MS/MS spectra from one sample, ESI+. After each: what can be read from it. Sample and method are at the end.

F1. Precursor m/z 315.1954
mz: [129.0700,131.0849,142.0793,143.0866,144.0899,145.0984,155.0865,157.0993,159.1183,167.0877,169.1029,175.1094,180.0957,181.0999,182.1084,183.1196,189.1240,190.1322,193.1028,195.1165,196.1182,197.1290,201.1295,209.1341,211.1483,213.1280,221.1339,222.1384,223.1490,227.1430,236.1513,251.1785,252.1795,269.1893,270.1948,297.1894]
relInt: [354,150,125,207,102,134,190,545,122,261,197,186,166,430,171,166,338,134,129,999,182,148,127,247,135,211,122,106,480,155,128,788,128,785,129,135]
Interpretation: Main product ions: 269.1893 C19H25O+, 251.1785 C19H23+, 223.1490 C17H19+, 195.1165 C15H15+, 181.0999 C14H13+, 157.0993 C12H13+. Composition C20H27O3+; not identified further. (p = 0.99). It comes off at 6.6 min.

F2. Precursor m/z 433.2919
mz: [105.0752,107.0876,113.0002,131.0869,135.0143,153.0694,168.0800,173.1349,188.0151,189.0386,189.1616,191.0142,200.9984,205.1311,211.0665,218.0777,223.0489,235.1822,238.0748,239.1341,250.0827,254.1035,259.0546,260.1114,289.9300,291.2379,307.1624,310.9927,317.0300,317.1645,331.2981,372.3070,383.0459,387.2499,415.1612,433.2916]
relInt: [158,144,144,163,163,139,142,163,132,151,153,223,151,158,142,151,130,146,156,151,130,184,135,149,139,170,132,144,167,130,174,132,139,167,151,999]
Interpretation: Unassigned. It comes off at 11.5 min.

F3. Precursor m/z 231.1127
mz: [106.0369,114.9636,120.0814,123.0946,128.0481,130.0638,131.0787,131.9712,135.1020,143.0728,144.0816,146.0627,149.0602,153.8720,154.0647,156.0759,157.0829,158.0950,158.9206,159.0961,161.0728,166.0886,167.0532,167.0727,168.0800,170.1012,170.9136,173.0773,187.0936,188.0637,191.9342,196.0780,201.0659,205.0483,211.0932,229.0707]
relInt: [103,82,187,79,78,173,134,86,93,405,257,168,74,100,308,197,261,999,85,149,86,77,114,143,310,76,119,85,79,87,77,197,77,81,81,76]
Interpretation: Assigned ions: 168.0800 C12H10N+, 158.0950 C11H12N+, 154.0647 C11H8N+, 144.0816 C10H10N+. Composition C13H15N2O2+; not identified further. (p = 0.98). It comes off at 2.7 min.
Chance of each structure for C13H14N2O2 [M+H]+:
- Tetrahydroharman-3-carboxylic acid, CC1NC(C(=O)O)Cc2c1[nH]c1ccccc21 0.21
- none of these 0.79

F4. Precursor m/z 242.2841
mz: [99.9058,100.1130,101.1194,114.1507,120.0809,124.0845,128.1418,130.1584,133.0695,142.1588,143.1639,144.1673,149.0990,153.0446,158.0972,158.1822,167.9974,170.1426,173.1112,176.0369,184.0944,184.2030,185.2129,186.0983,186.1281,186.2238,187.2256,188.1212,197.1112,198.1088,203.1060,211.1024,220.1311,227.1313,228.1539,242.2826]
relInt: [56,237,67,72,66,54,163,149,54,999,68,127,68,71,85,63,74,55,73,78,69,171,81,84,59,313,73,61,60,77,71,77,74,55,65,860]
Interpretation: Composition C16H36N+; not identified further. Class: Organonitrogen compounds. (p = 0.99). It comes off at 16.2 min.

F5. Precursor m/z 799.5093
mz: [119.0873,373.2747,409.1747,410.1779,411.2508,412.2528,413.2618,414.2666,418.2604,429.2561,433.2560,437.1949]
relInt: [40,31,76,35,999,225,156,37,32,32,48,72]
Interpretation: Composition C48H72NaO8+; not identified further. Class: Steroids and steroid derivatives. (p = 1.00). It comes off at 8.0 min.

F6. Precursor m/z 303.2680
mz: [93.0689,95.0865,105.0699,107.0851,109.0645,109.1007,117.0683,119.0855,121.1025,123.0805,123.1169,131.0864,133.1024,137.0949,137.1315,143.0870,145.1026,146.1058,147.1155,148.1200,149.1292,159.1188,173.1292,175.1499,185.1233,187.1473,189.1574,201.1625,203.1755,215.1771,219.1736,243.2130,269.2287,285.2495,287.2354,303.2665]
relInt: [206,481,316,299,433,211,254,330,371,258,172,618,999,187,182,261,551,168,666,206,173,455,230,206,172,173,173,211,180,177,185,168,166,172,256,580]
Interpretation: Fragments: 147.1155 C11H15+, 133.1024 C10H13+, 131.0864 C10H11+. Best ion formula, uncertain: C21H35O+. (p = 0.63). It comes off at 12.0 min.

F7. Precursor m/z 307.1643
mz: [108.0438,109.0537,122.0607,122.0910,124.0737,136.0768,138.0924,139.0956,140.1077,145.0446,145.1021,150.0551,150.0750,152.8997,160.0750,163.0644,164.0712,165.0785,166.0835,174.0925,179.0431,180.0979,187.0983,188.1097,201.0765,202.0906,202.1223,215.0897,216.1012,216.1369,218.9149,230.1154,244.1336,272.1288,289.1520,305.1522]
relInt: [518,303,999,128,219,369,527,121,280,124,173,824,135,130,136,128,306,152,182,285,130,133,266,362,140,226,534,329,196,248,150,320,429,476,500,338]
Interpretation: Fragments: 202.1223 C13H16NO+, 150.0551 C8H8NO2+, 138.0924 C8H12NO+, 122.0607 C7H8NO+. Composition C16H23N2O4+; not identified further. (p = 0.96). It comes off at 4.9 min.

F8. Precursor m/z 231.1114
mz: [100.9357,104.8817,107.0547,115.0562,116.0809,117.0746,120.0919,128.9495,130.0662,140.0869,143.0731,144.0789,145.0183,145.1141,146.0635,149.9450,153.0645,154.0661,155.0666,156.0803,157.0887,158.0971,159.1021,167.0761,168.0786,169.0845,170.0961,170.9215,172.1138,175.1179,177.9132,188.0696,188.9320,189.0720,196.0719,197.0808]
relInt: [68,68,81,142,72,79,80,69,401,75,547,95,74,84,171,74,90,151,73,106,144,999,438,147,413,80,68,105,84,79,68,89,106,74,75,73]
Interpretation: Composition C13H15N2O2+; not identified further. (p = 0.93). It comes off at 2.2 min.
Chance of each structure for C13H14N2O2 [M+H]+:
- Tetrahydroharman-3-carboxylic acid, CC1NC(C(=O)O)Cc2c1[nH]c1ccccc21 0.34
- none of these 0.66

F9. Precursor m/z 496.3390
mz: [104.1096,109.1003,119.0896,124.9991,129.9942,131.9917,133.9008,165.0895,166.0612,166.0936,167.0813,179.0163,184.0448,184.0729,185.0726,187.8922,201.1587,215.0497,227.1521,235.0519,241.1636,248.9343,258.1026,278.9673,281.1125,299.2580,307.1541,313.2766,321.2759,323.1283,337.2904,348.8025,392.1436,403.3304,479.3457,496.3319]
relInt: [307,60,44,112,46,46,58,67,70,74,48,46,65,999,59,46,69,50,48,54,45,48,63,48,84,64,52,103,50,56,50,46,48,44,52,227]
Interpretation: Assigned ions: 281.1125 C11H22O6P+, 184.0729 C5H15NO4P+, 124.9991 C2H6O4P+. Composition C24H51NO7P+; not identified further. Class: Glycerophospholipids. (p = 1.00). It comes off at 9.2 min.

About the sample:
Organism: Homo sapiens
Instrument: maXis
Study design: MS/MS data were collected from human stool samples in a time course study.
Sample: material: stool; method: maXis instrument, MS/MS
Dataset: Human Stool Study from Human Stool
